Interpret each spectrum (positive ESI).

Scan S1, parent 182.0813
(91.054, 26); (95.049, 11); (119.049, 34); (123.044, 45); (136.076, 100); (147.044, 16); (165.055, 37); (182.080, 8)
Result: Composition C9H12NO3+; not identified further. Confidence 1.00. Retention time: 72 s.

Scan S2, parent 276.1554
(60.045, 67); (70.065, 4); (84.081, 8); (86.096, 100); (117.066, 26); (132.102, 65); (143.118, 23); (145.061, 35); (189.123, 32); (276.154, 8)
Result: Ion C11H22N3O5+, likely [M+H]+ of C11H21N3O5; structure open. Confidence 1.00. Retention time: 73 s.
Possible structures for C11H21N3O5 [M+H]+ (probability): Ser-Gly-Leu, CC(C)CC(NC(=O)CNC(=O)C(N)CO)C(=O)O: 45%; Ser-Gly-Ile, CCC(C)C(NC(=O)CNC(=O)C(N)CO)C(=O)O: 5%; something else: 50%

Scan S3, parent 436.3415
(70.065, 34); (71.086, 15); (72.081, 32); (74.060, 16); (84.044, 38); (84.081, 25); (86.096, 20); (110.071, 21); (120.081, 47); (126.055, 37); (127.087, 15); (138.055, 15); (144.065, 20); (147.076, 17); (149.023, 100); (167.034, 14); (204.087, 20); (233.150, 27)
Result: Composition C26H46NO4+; not identified further. Likely class: Benzene and substituted derivatives. Confidence 0.96. Retention time: 73 s.

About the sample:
Species: Mus musculus
Instrument: Q Exactive
Treatment: Trypanosoma cruzi infection
Material: colon contents
Method: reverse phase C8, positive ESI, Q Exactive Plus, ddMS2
Time: 12 days post infection
Project: Mice GIMap Large-Intestine Positive
